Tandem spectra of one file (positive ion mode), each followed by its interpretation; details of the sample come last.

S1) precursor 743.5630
743.563   61% (C38H75N6O8+ (precursor)), 741.547   11%, 425.337   12% (C24H45N2O4+), 401.240   16% (C18H33N4O6+), 326.306   9% (C20H40NO2+), 319.234   25%, 283.129   4%, 202.127   13%, 201.124   100%, 183.113   11% (C9H15N2O2+), 165.103   8%, 154.086   6%, 102.091   12%, 100.039   4%, 84.081   17%
Identity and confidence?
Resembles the [M+H]+ spectrum of a known compound (CCCCCCCCCCCCCC(=O)N(O)CCCCCNC(=O)CCC(=O)N(O)CCCCCNC(=O)CCC(=O)N(O)CCCCCN, m/z 729.5484); the precursor differs by +CH2. 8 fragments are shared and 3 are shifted. Formula C38H74N6O8, [M+H]+. The scaffold is a hypothesis. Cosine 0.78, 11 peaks. Retention 729 s.

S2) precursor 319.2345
319.234   47% (C14H31N4O4+ (precursor)), 209.191   35%, 201.124   100%, 154.086   8% (C8H12NO2+ loss of C6H19N3O2), 138.091   8% (C8H12NO+ loss of C6H19N3O3), 121.101   9% (C9H13+ loss of C5H18N4O4), 112.040   10% (C5H6NO2+), 109.101   5% (C8H13+), 102.091   85% (C5H12NO+), 84.081   56% (C5H10N+), 83.086   12% (C6H11+), 69.070   7% (C5H9+)
Annotation?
C14H31N4O4+; most likely C14H30N4O4 as [M+H]+. No structure assigned. Retention 721 s.
Ranked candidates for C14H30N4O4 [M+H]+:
- 0.14 NCCCCCN(O)C(=O)CCC(=O)NCCCCCNO (in silico)
- 0.08 NCCCCCN(O)C(=O)CCC(=O)N(O)CCCCCN (in silico)
- 0.78 something else

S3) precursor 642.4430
642.443   76% (C32H60N5O8+ (precursor)), 609.422   21%, 409.306   100% (C23H41N2O4+), 316.151   9%, 310.275   27% (C19H36NO2+), 283.129   7% (C13H19N2O5+), 234.145   57% (C9H20N3O4+), 209.190   38% (C14H25O+), 201.124   88%, 183.113   12% (C9H15N2O2+), 165.103   13%, 154.087   8% (C8H12NO2+), 135.117   18% (C10H15+), 121.102   11% (C9H13+), 111.117   7% (C8H15+), 109.101   13% (C8H13+), 102.091   21% (C5H12NO+), 97.101   15% (C7H13+), 95.086   11% (C7H11+), 84.081   25% (C5H10N+), 69.070   5% (C5H9+)
Which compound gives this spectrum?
C32H60N5O8+; most likely C32H59N5O8 as [M+H]+. No structure assigned. Retention 712 s.
Ranked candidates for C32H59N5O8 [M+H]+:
- 0.08 CC(C)CCCCCCCCC=CC(=O)N(O)CCCCCNC(=O)CCC(=O)N(O)CCCCCNC(=O)CCC(=O)NO (in silico)
- 0.05 CCCCCCCCCCCC=CC(=O)N(O)CCCCCNC(=O)CCC(=O)N(O)CCCCCNC(=O)CCC(=O)NO (in silico)
- 0.87 something else

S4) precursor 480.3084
480.307   100% (C23H47NO7P+ (precursor)), 462.296   14% (C23H45NO6P+ loss of H2O), 325.273   94% (C20H37O3+ loss of C3H10NO4P), 156.042   5% (C3H11NO4P+), 121.101   4% (C9H13+), 109.101   4% (C8H13+), 97.101   6% (C7H13+), 95.085   10% (C7H11+), 83.085   6% (C6H11+), 76.075   11% (C3H10NO+)
What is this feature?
C23H47NO7P+; most likely C23H46NO7P as [M+H]+. No structure assigned. Likely class: Glycerophospholipids. Retention 745 s.
Ranked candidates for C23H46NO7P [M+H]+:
- 0.15 CCCCCCCC=CCCCCCCCC(=O)OCC(O)COP(=O)(O)OCCNC (in silico)
- 0.04 CCCCCCC1CC1CCCCCCCC(=O)OCC(O)COP(=O)(O)OCCNC (in silico)
- 0.81 something else

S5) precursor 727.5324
727.531   100% (C37H71N6O8+ (precursor)), 409.305   20% (C23H41N2O4+), 401.239   8% (C18H33N4O6+), 319.234   23% (C14H31N4O4+), 310.274   10% (C19H36NO2+), 283.129   4%, 210.193   4%, 209.190   27% (C14H25O+), 202.127   7%, 201.123   85%, 183.113   14% (C9H15N2O2+), 165.102   9%, 154.086   5% (C8H12NO2+), 102.091   10% (C5H12NO+), 100.039   4% (C4H6NO2+), 84.080   19% (C5H10N+)
Best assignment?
Tentative composition C37H71N6O8+. Retention 660 s.

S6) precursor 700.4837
700.485   59% (C35H66N5O9+ (precursor)), 667.463   9%, 467.348   41% (C26H47N2O5+), 449.338   4% (C26H45N2O4+), 350.305   6% (C22H40NO2+), 283.130   5% (C13H19N2O5+), 234.145   19% (C9H20N3O4+), 219.135   48% (C9H19N2O4+), 201.124   100%, 183.113   6% (C9H15N2O2+), 165.103   11%, 119.118   5% (C5H15N2O+), 102.091   29% (C5H12NO+), 84.081   33% (C5H10N+)
What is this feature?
C35H66N5O9+; most likely C35H65N5O9 as [M+H]+. No structure assigned. Likely class: Fatty Acyls. Retention 726 s.

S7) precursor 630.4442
630.442   27% (C31H60N5O8+ (precursor)), 597.421   7%, 397.305   44% (C22H41N2O4+), 298.274   16% (C18H36NO2+), 234.145   19% (C9H20N3O4+), 202.126   9%, 201.123   100%, 165.102   9%, 154.086   7% (C8H12NO2+), 102.091   21% (C5H12NO+), 100.039   7% (C4H6NO2+), 84.080   11% (C5H10N+)
Annotation?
C31H60N5O8+; most likely C31H59N5O8 as [M+H]+. No structure assigned. Retention 703 s.
Ranked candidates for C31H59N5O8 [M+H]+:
- 0.14 CC(C)CCCCCCCCCC(=O)N(O)CCCCCNC(=O)CCC(=O)N(O)CCCCCNC(=O)CCC(=O)NO (in silico)
- 0.07 CCCCCCCCCCCCC(=O)N(O)CCCCCNC(=O)CCC(=O)N(O)CCCCCNC(=O)CCC(=O)NO (in silico)
- 0.79 something else

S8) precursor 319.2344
319.235   100% (C14H31N4O4+ (precursor)), 201.124   67%, 165.104   5%, 138.092   5% (C8H12NO+ loss of C6H19N3O3), 119.118   7% (C5H15N2O+), 102.092   84% (C5H12NO+), 84.081   37% (C5H10N+)
What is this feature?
C14H31N4O4+; most likely C14H30N4O4 as [M+H]+. No structure assigned. Retention 664 s.
Ranked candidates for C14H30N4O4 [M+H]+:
- 0.14 NCCCCCN(O)C(=O)CCC(=O)NCCCCCNO (in silico)
- 0.08 NCCCCCN(O)C(=O)CCC(=O)N(O)CCCCCN (in silico)
- 0.78 something else

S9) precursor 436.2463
436.246   32% (C20H39NO7P+ (precursor)), 418.235   20% (C20H37NO6P+ loss of H2O), 295.227   100% (C18H31O3+ loss of C2H8NO4P), 283.228   11% (C17H31O3+ loss of C3H8NO4P), 264.233   8% (C17H30NO+ loss of C3H9O6P), 155.011   6% (C3H8O5P+), 109.101   6% (C8H13+), 98.984   6% (H4O4P+), 95.086   12% (C7H11+), 81.070   7% (C6H9+)
What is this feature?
Fragments are those of a lysophosphatidylethanolamine. Mass fits LPE 15:2, C20H38NO7P, as [M+H]+. Double-bond position and branching are not determined. Retention 650 s.

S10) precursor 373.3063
373.306   73% (C20H41N2O4+ (precursor)), 355.296   37% (C20H39N2O3+ loss of H2O), 337.286   12% (C20H37N2O2+ loss of 2 H2O), 319.234   9%, 302.187   40%, 292.203   49%, 218.130   19%, 209.129   39%, 201.124   12%, 133.098   7% (C5H13N2O2+), 125.071   8% (C6H9N2O+), 115.087   100% (C5H11N2O+), 113.071   4% (C5H9N2O+), 102.092   16% (C5H12NO+), 97.076   4% (C5H9N2+), 84.081   9% (C5H10N+), 70.065   59% (C4H8N+)
Annotation?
C20H41N2O4+; most likely C20H40N2O4 as [M+H]+. No structure assigned. Retention 632 s.

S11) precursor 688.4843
688.485   55% (C34H66N5O9+ (precursor)), 655.464   9%, 455.348   44% (C25H47N2O5+), 338.306   8% (C21H40NO2+), 316.150   5% (C13H22N3O6+), 283.130   5% (C13H19N2O5+), 234.145   20% (C9H20N3O4+), 219.134   49% (C9H19N2O4+), 201.124   100%, 183.113   6% (C9H15N2O2+), 168.103   4% (C9H14NO2+), 165.103   10%, 154.086   10% (C8H12NO2+), 119.118   6% (C5H15N2O+), 102.091   26% (C5H12NO+), 84.081   35% (C5H10N+)
What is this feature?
C34H66N5O9+; most likely C34H65N5O9 as [M+H]+. No structure assigned. Retention 738 s.
Ranked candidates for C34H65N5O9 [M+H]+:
- 0.11 O=C(CCC(=O)NCCCCCN(O)C(=O)CCC(=O)NCCCCCN(O)C(=O)CCCCCCCCCCCCCCCO)NO (in silico)
- 0.89 something else

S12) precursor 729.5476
729.550   56% (C37H73N6O8+ (precursor)), 727.534   18%, 411.323   8% (C23H43N2O4+), 401.240   11% (C18H33N4O6+), 319.235   17% (C14H31N4O4+), 312.290   7% (C19H38NO2+), 209.191   4% (C14H25O+), 202.127   12%, 201.124   100%, 183.113   8% (C9H15N2O2+), 165.103   7%, 154.087   5% (C8H12NO2+), 102.092   10% (C5H12NO+), 84.081   14% (C5H10N+)
Which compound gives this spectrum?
C37H73N6O8+; most likely C37H72N6O8 as [M+H]+. No structure assigned. Likely class: Fatty Acyls. Retention 664 s.

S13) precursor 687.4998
687.500   53% (C34H67N6O8+ (precursor)), 369.276   8%, 319.235   10% (C14H31N4O4+), 201.124   100%, 165.102   5%, 102.092   12% (C5H12NO+), 84.081   13% (C5H10N+)
Best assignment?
C34H67N6O8+; most likely C34H66N6O8 as [M+H]+. No structure assigned. Retention 594 s.
Ranked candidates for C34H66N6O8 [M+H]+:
- 0.14 CC(C)CCCCCCCC(=O)N(O)CCCCCNC(=O)CCC(=O)N(O)CCCCCNC(=O)CCC(=O)N(O)CCCCCN (in silico)
- 0.08 CCCCCCCCCCC(=O)N(O)CCCCCNC(=O)CCC(=O)N(O)CCCCCNC(=O)CCC(=O)N(O)CCCCCN (in silico)
- 0.78 something else

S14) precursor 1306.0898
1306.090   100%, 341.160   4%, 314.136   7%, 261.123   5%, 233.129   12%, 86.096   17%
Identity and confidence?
No annotation. Retention 571 s.

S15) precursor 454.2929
454.293   77% (C21H45NO7P+ (precursor)), 436.283   14% (C21H43NO6P+ loss of H2O), 299.258   100% (C18H35O3+ loss of C3H10NO4P), 95.086   6% (C7H11+), 85.101   5% (C6H13+), 76.075   6% (C3H10NO+)
What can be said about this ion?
C21H45NO7P+; most likely C21H44NO7P as [M+H]+. No structure assigned. Likely class: Glycerophospholipids. Retention 721 s.
Ranked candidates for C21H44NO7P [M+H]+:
- 0.33 CCC(C)CCCCCCCCCCC(=O)OCC(O)COP(=O)(O)OCCNC
- 0.13 CCCCCCCCCCCCCCC(=O)OCC(O)COP(=O)(O)OCCNC (in silico)
- 0.54 something else

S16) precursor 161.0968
161.096   100% (C11H13O+ (precursor)), 146.073   36% (C10H10O+•), 131.050   33% (C9H7O+ loss of C2H6), 121.065   34% (C8H9O+ loss of C3H4), 115.054   5% (C9H7+ loss of C2H6O), 105.070   33% (C8H9+ loss of C3H4O), 91.054   12% (C7H7+ loss of C4H6O), 77.038   8% (C6H5+ loss of C5H8O)
Which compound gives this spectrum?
Ion formula C11H13O+; adduct and structure open. Retention 610 s.
Ranked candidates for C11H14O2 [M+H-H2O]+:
- 0.16 Methyl isoeugenol, CC=Cc1ccc(OC)c(OC)c1
- 0.84 something else

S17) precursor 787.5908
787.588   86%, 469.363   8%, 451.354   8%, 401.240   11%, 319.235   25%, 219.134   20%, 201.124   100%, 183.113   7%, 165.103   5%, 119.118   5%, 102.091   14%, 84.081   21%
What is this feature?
Unassigned. Retention 739 s.

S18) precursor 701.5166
701.516   52% (C35H69N6O8+ (precursor)), 401.240   6% (C18H33N4O6+), 383.290   8%, 319.235   11%, 284.259   6% (C17H34NO2+), 201.124   100%, 183.114   7% (C9H15N2O2+), 165.102   6%, 102.091   10% (C5H12NO+), 84.081   12% (C5H10N+)
Annotation?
C35H69N6O8+; most likely C35H68N6O8 as [M+H]+. No structure assigned. Likely class: Fatty Acyls. Retention 629 s.
Ranked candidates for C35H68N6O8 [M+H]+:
- 0.12 CC(C)CCCCCCCCC(=O)N(O)CCCCCNC(=O)CCC(=O)N(O)CCCCCNC(=O)CCC(=O)N(O)CCCCCN (in silico)
- 0.07 CCCCCCCCCCCC(=O)N(O)CCCCCNC(=O)CCC(=O)N(O)CCCCCNC(=O)CCC(=O)N(O)CCCCCN (in silico)
- 0.81 something else

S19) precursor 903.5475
903.546   12% (C42H85N2O14P2+ (precursor)), 453.280   22%, 452.277   100%, 298.246   15%, 297.243   81% (C18H33O3+)
What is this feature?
Ion formula C42H85N2O14P2+; adduct and structure open. Retention 682 s.

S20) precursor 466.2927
466.293   100% (C22H45NO7P+ (precursor)), 448.282   14% (C22H43NO6P+ loss of H2O), 311.258   99% (C19H35O3+ loss of C3H10NO4P), 230.079   4% (C6H17NO6P+), 156.042   4% (C3H11NO4P+), 97.101   5% (C7H13+), 95.085   5% (C7H11+), 83.085   5% (C6H11+), 81.070   4% (C6H9+), 76.075   9%
Annotation?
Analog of LPE 16:1; mass difference +14.0157, +CH2. (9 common, 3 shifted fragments) Likely C22H44NO7P, observed as [M+H]+. Likely change: one more CH2 (methylated form or homolog). Treat the relationship as a lead only. Retention 711 s.

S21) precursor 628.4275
628.425   32% (C31H58N5O8+ (precursor)), 595.406   7%, 397.305   23% (C22H41N2O4+), 395.290   39% (C22H39N2O4+), 296.259   15% (C18H34NO2+), 234.145   34% (C9H20N3O4+), 201.123   100%, 195.174   26% (C13H23O+), 183.113   8% (C9H15N2O2+), 165.102   12%, 121.101   5% (C9H13+), 111.116   7% (C8H15+), 102.091   20% (C5H12NO+), 84.081   22% (C5H10N+), 69.070   4% (C5H9+)
Which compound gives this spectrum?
C31H58N5O8+; most likely C31H57N5O8 as [M+H]+. No structure assigned. Likely class: Fatty Acyls. Retention 686 s.
Ranked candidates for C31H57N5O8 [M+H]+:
- 0.13 CC(C)CCCCCCCC=CC(=O)N(O)CCCCCNC(=O)CCC(=O)N(O)CCCCCNC(=O)CCC(=O)NO (in silico)
- 0.87 something else

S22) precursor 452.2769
452.277   100% (C21H43NO7P+ (precursor)), 434.267   19% (C21H41NO6P+ loss of H2O), 298.246   19%, 297.242   98% (C18H33O3+ loss of C3H10NO4P), 97.101   4% (C7H13+), 83.085   6% (C6H11+), 76.075   9% (C3H10NO+)
What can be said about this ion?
C21H43NO7P+; most likely C21H42NO7P as [M+H]+. No structure assigned. Likely class: Glycerophospholipids. Retention 693 s.
Ranked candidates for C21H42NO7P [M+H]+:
- 0.15 CCCCCC=CCCCCCCCC(=O)OCC(O)COP(=O)(O)OCCNC (in silico)
- 0.85 something else

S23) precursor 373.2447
242.150   11% (C11H20N3O3+ loss of C6H13NO2), 197.129   14% (C10H17N2O2+ loss of C7H16N2O3), 152.108   5% (C9H14NO+), 132.081   16% (C9H10N+), 129.103   9% (C6H13N2O+), 120.081   12% (C8H10N+), 102.055   8% (C4H8NO2+), 86.096   100% (C5H12N+), 84.044   28% (C4H6NO+), 70.065   7% (C4H8N+)
What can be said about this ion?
C17H33N4O5+; most likely C17H32N4O5 as [M+H]+. No structure assigned. Retention 319 s.

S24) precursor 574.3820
574.382   18% (C27H52N5O8+ (precursor)), 541.359   6%, 341.244   31% (C18H33N2O4+), 242.212   19% (C14H28NO2+), 234.146   16%, 201.124   100%, 154.087   9% (C8H12NO2+), 123.117   5% (C9H15+), 102.092   26% (C5H12NO+), 84.081   14% (C5H10N+)
What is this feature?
C27H52N5O8+; most likely C27H51N5O8 as [M+H]+. No structure assigned. Retention 547 s.
Ranked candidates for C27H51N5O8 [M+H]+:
- 0.09 CCC(C)CCCCC(=O)N(O)CCCCCNC(=O)CCC(=O)N(O)CCCCCNC(=O)CCC(=O)NO (in silico)
- 0.06 CC(C)CCCCCC(=O)N(O)CCCCCNC(=O)CCC(=O)N(O)CCCCCNC(=O)CCC(=O)NO (in silico)
- 0.85 something else

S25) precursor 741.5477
741.548   100% (C38H73N6O8+ (precursor)), 424.324   7%, 423.321   28% (C24H43N2O4+), 401.239   10% (C18H33N4O6+), 324.290   11% (C20H38NO2+), 320.237   4%, 319.234   30% (C14H31N4O4+), 283.129   5%, 223.206   21% (C15H27O+), 205.195   4% (C15H25+), 202.127   8%, 201.124   71%, 183.113   16% (C9H15N2O2+), 165.102   9%, 154.086   6% (C8H12NO2+), 135.117   4% (C10H15+), 119.118   4% (C5H15N2O+), 109.101   4% (C8H13+), 102.091   12% (C5H12NO+), 100.039   4% (C4H6NO2+), 97.101   4% (C7H13+), 84.081   21% (C5H10N+)
Which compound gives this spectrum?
C38H73N6O8+ fits the precursor and fragments; [M+H]+ of C38H72N6O8. Structure not assigned. Retention 700 s.

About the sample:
Sample origin: Tenacibaculum
Acquired on: impact II
Sample metadata: extract: Wet; strain: Cn-5-34; medium: agar
Data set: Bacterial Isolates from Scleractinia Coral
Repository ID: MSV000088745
